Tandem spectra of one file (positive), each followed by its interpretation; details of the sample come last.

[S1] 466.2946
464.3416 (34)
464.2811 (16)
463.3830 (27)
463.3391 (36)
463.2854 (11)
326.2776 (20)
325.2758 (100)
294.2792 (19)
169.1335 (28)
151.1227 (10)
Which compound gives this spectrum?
Fragments: 325.2758 C20H37O3+, 294.2792 C19H36NO+. lysophosphatidylethanolamine; LPE 17:1; C22H44NO7P; [M+H]+. The chain is known only by its carbons and double bonds. It comes off at 413 s.

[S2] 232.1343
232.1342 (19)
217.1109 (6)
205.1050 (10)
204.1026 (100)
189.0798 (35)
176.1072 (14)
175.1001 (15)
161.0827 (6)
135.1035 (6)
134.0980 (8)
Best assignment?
Ion C14H18NO2+, likely [M+H]+ of C14H17NO2; structure open. Estimated probability 0.71. It comes off at 314 s.
Possible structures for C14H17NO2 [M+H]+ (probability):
  6-ethoxy-2,2,4-trimethylquinolin-8-one, CCOC1=CC(=O)C2=NC(C)(C)C=C(C)C2=C1: 17%
  other: 83%

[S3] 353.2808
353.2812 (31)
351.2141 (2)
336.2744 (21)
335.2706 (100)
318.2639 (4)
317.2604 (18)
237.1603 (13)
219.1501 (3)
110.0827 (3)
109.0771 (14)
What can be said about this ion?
Best ion formula, uncertain: C20H37N2O3+. Estimated probability 0.77. It comes off at 299 s.

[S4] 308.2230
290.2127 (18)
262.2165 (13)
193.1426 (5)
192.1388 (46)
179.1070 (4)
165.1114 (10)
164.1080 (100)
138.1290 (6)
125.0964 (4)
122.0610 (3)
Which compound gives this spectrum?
Assigned ions: 290.2127 C18H28NO2+, 192.1388 C12H18NO+, 164.1080 C10H14NO+. Ion formula C18H30NO3+; adduct and structure open. Estimated probability 1.00. It comes off at 409 s.

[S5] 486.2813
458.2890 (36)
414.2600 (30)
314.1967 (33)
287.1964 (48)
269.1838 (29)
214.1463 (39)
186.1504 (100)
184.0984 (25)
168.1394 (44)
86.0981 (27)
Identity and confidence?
Main product ions: 458.2890 C22H40N3O7+, 414.2600 C20H36N3O6+, 314.1967 C16H28NO5+, 214.1463 C11H20NO3+, 186.1504 C10H20NO2+, 168.1394 C10H18NO+. Ion C23H40N3O8+, likely [M+H]+ of C23H39N3O8; structure open. Estimated probability 0.97. It comes off at 319 s.
Possible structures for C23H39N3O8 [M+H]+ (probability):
  Sarcodon scabrosus Depsipeptide, CCC(C)C1NC(=O)C(C(C)C)OC(=O)C(C(C)O)NC(=O)C(C)NC(=O)C(C(C)C)OC1=O: 7%
  Roseotoxin S, CCC(C)C1N=C(O)C(C(C)C)OC(=O)C(C)N=C(O)C(C(C)O)N=C(O)C(C(C)C)OC1=O: 6%
  CC(C)CC1NC(=O)C(C(C)C)OC(=O)C(C(C)O)NC(=O)C(C)NC(=O)C(C(C)C)OC1=O (in silico): 4%
  other: 83%

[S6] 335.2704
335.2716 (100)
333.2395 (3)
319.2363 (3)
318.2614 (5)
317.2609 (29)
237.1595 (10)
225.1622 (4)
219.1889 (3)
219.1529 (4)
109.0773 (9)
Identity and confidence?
Ion formula C20H35N2O2+; adduct and structure open. Estimated probability 0.98. It comes off at 339 s.
Possible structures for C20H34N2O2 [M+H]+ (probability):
  O=C(O)CCCCCCCC=CCCCCCCCc1ncc[nH]1 (in silico): 8%
  CCCCCCC=CC1C2CC(NN2)C1CC=CCCCC(=O)O: 3%
  other: 89%

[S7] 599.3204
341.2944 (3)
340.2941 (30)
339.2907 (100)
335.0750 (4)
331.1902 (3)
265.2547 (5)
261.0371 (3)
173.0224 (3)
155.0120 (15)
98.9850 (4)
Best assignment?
Assigned ions: 339.2907 C21H39O3+, 265.2547 C18H33O+, 155.0120 C3H8O5P+. Ion C27H52O12P+, likely [M+H]+ of C27H51O12P; structure open. Estimated probability 0.99. It comes off at 416 s.

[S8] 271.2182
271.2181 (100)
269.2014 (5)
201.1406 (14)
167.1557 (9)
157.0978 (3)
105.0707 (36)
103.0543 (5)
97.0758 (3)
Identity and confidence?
Ion formula C18H27N2+; adduct and structure open. Estimated probability 0.97. It comes off at 308 s.

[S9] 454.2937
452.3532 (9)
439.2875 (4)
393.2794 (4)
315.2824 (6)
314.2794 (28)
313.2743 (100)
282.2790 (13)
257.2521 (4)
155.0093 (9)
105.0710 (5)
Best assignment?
Fragment formulas: 393.2794 C20H42O5P+, 313.2743 C19H37O3+, 105.0710 C8H9+. Level 3: LPE 16:0 | C21H44NO7P | [M+H]+. Branching and the place of the chain on the backbone are not determined. It comes off at 418 s.

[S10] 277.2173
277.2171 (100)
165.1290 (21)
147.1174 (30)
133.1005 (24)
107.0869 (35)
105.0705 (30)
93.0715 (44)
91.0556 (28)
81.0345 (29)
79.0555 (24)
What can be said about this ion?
Fragments: 147.1174 C11H15+, 107.0869 C8H11+, 105.0705 C8H9+, 93.0715 C7H9+. Ion formula C18H29O2+; adduct and structure open. Estimated probability 1.00. It comes off at 443 s.

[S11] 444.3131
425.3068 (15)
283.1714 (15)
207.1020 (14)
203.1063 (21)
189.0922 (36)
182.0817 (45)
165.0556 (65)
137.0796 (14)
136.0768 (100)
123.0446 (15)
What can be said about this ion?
Ion C27H42NO4+, likely [M+H]+ of C27H41NO4; structure open. Estimated probability 0.92. It comes off at 470 s.

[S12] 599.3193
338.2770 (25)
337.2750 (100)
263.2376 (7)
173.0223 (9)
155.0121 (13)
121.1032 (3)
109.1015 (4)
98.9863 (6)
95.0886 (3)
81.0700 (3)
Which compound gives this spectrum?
No annotation. It comes off at 399 s.

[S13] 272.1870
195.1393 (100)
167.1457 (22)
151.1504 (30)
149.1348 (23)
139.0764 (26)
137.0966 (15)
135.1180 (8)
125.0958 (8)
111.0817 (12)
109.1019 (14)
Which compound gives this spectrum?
Ion C14H26NO4+, likely [M+NH4]+ of C14H22O4; structure open. Estimated probability 0.97. It comes off at 331 s.

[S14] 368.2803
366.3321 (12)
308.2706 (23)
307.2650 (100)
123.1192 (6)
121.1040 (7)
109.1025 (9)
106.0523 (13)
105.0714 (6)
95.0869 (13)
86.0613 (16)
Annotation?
Ion formula C21H38NO4+; adduct and structure open. Estimated probability 0.99. It comes off at 447 s.

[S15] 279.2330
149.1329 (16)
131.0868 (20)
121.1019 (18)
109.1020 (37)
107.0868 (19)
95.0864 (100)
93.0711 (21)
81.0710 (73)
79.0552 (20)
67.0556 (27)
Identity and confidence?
Fragment formulas: 95.0864 C7H11+, 81.0710 C6H9+. FA 18:3, C18H30O2, [M+H]+ (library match). The chain is known only by its carbons and double bonds. It comes off at 423 s.

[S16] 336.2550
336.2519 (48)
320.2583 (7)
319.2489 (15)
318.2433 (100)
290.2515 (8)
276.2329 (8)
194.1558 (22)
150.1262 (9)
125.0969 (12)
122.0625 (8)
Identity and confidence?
Ion formula C20H34NO3+; adduct and structure open. Estimated probability 0.97. It comes off at 468 s.

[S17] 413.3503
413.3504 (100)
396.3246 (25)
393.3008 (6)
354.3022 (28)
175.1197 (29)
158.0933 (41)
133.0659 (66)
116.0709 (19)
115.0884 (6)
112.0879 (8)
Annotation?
[M+H]+ of C22H44N4O3: C16:0 N-Acyl Arginine, CCCCCCCCCCCCCCCC(=O)NC(CCCN=C(N)N)C(=O)O, or an isomer much like it. Estimated probability 0.90. It comes off at 411 s.
Possible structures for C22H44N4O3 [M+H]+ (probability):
  C16:0 N-Acyl Arginine, CCCCCCCCCCCCCCCC(=O)NC(CCCN=C(N)N)C(=O)O: 38%
  other: 62%

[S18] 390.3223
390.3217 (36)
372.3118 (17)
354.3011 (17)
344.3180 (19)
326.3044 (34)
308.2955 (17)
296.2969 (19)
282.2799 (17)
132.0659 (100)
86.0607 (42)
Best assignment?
Ion C21H44NO5+, likely [M+H]+ of C21H43NO5; structure open. Estimated probability 0.97. It comes off at 396 s.
Possible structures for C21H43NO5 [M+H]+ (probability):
  CCCCCCCCCCCCCCC(O)C(O)C(CO)NC(C)C(=O)O (in silico): 18%
  other: 82%

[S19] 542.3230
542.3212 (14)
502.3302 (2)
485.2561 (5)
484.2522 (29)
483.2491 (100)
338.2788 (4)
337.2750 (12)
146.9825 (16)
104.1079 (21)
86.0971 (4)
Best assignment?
Ion C26H50NNaO7P+, likely [M+Na]+ of C26H50NO7P; structure open. Likely class: Glycerophospholipids. Estimated probability 0.99. It comes off at 408 s.

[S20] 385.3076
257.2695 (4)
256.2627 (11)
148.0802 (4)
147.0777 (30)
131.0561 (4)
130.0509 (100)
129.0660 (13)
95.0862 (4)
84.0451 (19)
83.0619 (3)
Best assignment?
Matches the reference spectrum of Gln-C16:0. Formula C21H40N2O4, ion [M+H]+, structure CCCCCCCCCCCCCCCC(=O)NC(CCC(N)=O)C(=O)O. Branching and double-bond position are not determined by this spectrum. It comes off at 444 s.

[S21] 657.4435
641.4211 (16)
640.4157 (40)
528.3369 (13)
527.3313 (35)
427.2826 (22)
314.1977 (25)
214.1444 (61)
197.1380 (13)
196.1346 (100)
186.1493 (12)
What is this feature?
Main product ions: 427.2826 C22H39N2O6+, 314.1977 C16H28NO5+, 214.1444 C11H20NO3+, 196.1346 C11H18NO2+, 186.1493 C10H20NO2+. [M+NH4]+ of Enniatin B (C33H57N3O9); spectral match. C(C)(C)C1C(=O)OC(C(C)C)C(=O)N(C)C(C(C)C)C(=O)OC(C(C)C)C(=O)N(C)C(C(C)C)C(=O)OC(C(C)C)C(=O)N1C. It comes off at 474 s.

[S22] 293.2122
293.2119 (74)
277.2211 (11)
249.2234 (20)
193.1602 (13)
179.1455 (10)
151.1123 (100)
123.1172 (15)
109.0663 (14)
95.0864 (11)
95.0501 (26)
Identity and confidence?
Ion formula C18H29O3+; adduct and structure open. Estimated probability 0.99. It comes off at 404 s.

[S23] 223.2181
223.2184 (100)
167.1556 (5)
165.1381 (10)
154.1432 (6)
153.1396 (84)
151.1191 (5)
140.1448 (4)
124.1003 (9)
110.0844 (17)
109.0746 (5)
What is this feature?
Ion C14H27N2+, likely [M+H]+ of C14H26N2; structure open. Estimated probability 0.90. It comes off at 292 s.

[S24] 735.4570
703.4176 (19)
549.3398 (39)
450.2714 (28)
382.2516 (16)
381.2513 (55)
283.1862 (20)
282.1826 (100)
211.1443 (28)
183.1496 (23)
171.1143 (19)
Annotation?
Unknown. It comes off at 350 s.

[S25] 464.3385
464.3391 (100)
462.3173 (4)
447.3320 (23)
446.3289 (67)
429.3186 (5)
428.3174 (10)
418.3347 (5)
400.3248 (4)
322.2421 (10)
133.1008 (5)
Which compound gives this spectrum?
Peaks explained: 446.3289 C27H44NO4+, 428.3174 C27H42NO3+. Ion C27H46NO5+, likely [M+H]+ of C27H45NO5; structure open. Estimated probability 0.94. It comes off at 478 s.
Possible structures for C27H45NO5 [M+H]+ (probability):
  CC1CCC2N(C1)CC1C(C(O)CC3(O)C1CC1C3CC(O)C3CC(O)CCC31C)C2(C)O: 22%
  CNCC(=O)C1CC(O)CC2CC(O)C3C4CCC(C(C)CCC(=O)O)C4(C)CCC3C21C: 4%
  other: 74%

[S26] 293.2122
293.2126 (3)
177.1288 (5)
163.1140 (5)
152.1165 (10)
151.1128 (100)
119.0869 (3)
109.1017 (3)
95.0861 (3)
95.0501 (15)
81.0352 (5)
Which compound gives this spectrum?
Peaks explained: 177.1288 C12H17O+, 151.1128 C10H15O+, 95.0501 C6H7O+. Ion formula C18H29O3+; adduct and structure open. Estimated probability 1.00. It comes off at 458 s.
Possible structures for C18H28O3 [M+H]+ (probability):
  CCCCCc1ccc(C=CCCCCCCC(=O)O)o1 (in silico): 12%
  other: 88%

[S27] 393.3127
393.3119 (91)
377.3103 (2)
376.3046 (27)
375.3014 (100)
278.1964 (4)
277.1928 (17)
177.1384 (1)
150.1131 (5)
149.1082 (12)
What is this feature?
Peaks explained: 375.3014 C23H39N2O2+, 277.1928 C16H25N2O2+, 149.1082 C9H13N2+. Ion formula C23H41N2O3+; adduct and structure open. Estimated probability 0.99. It comes off at 314 s.

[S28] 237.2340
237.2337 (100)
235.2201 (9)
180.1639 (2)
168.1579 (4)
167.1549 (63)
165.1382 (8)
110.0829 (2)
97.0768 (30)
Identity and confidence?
Assigned ions: 167.1549 C10H19N2+, 97.0768 C5H9N2+. Ion formula C15H29N2+; adduct and structure open. Likely class: Azoles. Estimated probability 0.99. It comes off at 309 s.
Possible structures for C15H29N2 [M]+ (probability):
  2-ethyl-1,3-dipentylimidazol-1-ium, CCCCCn1cc[n+](CCCCC)c1CC: 30%
  2-hexyl-1-methyl-3-pentylimidazol-1-ium, CCCCCCc1n(CCCCC)cc[n+]1C: 5%
  other: 65%

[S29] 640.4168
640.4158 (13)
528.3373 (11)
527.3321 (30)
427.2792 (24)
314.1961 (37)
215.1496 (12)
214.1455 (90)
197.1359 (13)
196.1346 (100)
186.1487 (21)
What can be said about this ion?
Fragment formulas: 214.1455 C11H20NO3+, 196.1346 C11H18NO2+. Enniatin B, C33H57N3O9, [M+H]+, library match (level 2). SMILES CC(C)C1OC(=O)C(C(C)C)N(C)C(=O)C(C(C)C)OC(=O)C(C(C)C)N(C)C(=O)C(C(C)C)OC(=O)C(C(C)C)N(C)C1=O Stereochemistry is not determined. It comes off at 475 s.

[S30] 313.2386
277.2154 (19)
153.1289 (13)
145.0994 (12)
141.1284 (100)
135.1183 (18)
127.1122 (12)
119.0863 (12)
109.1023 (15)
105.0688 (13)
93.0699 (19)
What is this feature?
Fragments: 141.1284 C9H17O+, 135.1183 C10H15+, 93.0699 C7H9+. Ion formula C18H33O4+; adduct and structure open. Estimated probability 1.00. It comes off at 334 s.

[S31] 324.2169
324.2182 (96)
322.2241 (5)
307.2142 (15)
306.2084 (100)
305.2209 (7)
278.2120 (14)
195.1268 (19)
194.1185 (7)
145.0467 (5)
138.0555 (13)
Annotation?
Ion C18H30NO4+, likely [M+H]+ of C18H29NO4; structure open. Estimated probability 0.99. It comes off at 286 s.

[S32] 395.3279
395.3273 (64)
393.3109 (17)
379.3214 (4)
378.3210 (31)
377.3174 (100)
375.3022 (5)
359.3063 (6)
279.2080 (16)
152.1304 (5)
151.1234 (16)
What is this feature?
Ion formula C23H43N2O3+; adduct and structure open. Estimated probability 0.96. It comes off at 324 s.

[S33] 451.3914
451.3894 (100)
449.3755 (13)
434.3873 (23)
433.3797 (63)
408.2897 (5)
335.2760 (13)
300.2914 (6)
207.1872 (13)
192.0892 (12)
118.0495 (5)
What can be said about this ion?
Best ion formula, uncertain: C27H51N2O3+. Estimated probability 0.65. It comes off at 385 s.
Possible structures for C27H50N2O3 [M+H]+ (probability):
  CCC(O)CN1C(C)(C)CC2(CC1(C)C)OC1(CCCCCCCCCCC1)N(C)C2=O: 10%
  CCCCCCCCC1CC2(C1)OC1(CC(C)(C)N(C)C(C)(C)C1)C(=O)N2CC(O)CC: 5%
  other: 85%

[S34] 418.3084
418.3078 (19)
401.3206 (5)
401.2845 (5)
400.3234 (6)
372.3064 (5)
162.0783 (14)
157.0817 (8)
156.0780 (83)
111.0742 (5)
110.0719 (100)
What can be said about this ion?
Peaks explained: 156.0780 C6H10N3O2+, 110.0719 C5H8N3+. Ion C24H40N3O3+, likely [M+H]+ of C24H39N3O3; structure open. Likely class: Carboxylic acids and derivatives. Estimated probability 0.96. It comes off at 393 s.

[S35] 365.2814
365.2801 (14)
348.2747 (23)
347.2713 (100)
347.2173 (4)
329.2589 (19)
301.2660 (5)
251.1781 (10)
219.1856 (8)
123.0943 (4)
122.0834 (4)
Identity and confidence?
Ion formula C21H37N2O3+; adduct and structure open. Estimated probability 0.93. It comes off at 373 s.

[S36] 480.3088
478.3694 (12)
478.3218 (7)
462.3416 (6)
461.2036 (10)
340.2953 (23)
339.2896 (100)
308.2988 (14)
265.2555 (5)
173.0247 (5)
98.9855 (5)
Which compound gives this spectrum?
Main product ions: 339.2896 C21H39O3+, 308.2988 C20H38NO+, 265.2555 C18H33O+, 98.9855 H4O4P+. LPE 18:1, C23H46NO7P, [M+H]+; lysophosphatidylethanolamine by its class-specific fragments. It comes off at 427 s.

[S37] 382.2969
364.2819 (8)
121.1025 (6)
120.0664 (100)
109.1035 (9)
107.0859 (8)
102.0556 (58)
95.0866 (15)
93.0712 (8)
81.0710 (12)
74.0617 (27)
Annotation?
Ion formula C22H40NO4+; adduct and structure open. Estimated probability 1.00. It comes off at 458 s.

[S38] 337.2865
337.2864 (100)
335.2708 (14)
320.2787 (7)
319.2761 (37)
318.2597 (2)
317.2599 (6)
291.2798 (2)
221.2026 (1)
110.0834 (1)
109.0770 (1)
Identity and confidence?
Peaks explained: 319.2761 C20H35N2O+, 291.2798 C19H35N2+. Ion C20H37N2O2+, likely [M+H]+ of C20H36N2O2; structure open. Estimated probability 0.74. It comes off at 350 s.
Possible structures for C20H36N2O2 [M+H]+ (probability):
  15-(1,2-dimethylimidazol-4-yl)pentadecanoic acid, Cc1nc(CCCCCCCCCCCCCCC(=O)O)cn1C: 11%
  other: 89%

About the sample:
Source given for the study: food metagenome
Instrument: maXis
Preparation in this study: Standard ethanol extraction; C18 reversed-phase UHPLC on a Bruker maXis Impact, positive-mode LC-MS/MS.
Sample metadata: extract: ethanol; material: Truffle & Salt; method: C18 RP-UHPLC, positive mode, maXis Impact
Dataset: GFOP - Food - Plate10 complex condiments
